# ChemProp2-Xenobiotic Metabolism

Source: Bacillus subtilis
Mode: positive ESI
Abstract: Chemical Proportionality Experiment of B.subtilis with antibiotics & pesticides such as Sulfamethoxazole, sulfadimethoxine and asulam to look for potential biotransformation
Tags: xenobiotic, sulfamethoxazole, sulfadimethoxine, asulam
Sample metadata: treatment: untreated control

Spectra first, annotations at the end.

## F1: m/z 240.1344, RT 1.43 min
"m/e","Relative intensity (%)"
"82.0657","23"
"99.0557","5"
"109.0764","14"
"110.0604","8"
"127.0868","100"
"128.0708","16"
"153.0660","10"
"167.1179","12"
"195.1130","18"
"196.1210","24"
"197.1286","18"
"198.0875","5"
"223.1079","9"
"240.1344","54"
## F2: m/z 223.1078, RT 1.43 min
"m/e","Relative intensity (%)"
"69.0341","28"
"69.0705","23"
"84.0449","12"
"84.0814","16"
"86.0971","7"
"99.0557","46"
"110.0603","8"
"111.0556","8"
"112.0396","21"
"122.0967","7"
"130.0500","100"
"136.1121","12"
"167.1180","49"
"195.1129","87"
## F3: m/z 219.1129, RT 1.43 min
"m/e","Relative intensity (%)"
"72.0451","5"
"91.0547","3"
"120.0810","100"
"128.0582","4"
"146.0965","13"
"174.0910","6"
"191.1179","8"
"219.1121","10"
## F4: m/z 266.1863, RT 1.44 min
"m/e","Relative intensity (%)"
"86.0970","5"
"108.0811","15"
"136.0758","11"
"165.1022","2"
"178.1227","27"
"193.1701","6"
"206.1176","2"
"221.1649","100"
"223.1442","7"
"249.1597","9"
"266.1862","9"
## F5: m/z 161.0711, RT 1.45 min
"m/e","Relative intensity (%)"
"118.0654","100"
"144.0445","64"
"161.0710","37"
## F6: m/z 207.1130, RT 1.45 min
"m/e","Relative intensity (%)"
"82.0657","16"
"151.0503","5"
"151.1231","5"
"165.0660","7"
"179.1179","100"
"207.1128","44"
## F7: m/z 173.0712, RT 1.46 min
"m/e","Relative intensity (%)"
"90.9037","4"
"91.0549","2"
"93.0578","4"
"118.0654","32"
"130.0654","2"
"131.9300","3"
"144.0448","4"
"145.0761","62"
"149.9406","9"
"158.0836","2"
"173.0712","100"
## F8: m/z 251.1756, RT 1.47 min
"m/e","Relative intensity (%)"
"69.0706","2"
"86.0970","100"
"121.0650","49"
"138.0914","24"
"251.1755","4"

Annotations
F1 (240.1344): Tentative composition C11H18N3O3+.
F2 (223.1078): Peaks explained: 195.1129 C10H15N2O2+, 167.1180 C9H15N2O+, 130.0500 C5H8NO3+, 99.0557 C4H7N2O+, 69.0705 C5H9+, 69.0341 C4H5O+. Composition C11H15N2O3+; not identified further. (p = 0.98)
F3 (219.1129): Composition C12H15N2O2+; not identified further.
Chance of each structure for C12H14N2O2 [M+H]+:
Cyclo(L-Phe-Ala), CC1NC(=O)C(Cc2ccccc2)NC1=O, p=46%
other, p=54%
F4 (266.1863): Fragments: 221.1649 C13H21N2O+, 178.1227 C11H16NO+, 136.0758 C8H10NO+, 108.0811 C7H10N+. Tentative composition C14H24N3O2+. (p = 0.82)
F5 (161.0711): Main product ions: 144.0445 C9H6NO+, 118.0654 C8H8N+. Ion C9H9N2O+, likely [M+H]+ of C9H8N2O; structure open. (p = 1.00).
Chance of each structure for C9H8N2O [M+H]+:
1H-indole-3-carboxamide, NC(=O)c1c[nH]c2ccccc12, p=19%
other, p=81%
F6 (207.1130): Composition C11H15N2O2+; not identified further.
F7 (173.0712): Composition C10H9N2O+; not identified further. (p = 0.98)
F8 (251.1756): Peaks explained: 138.0914 C8H12NO+, 121.0650 C8H9O+, 86.0970 C5H12N+. Ion C14H23N2O2+, likely [M+H]+ of C14H22N2O2; structure open. (p = 1.00)
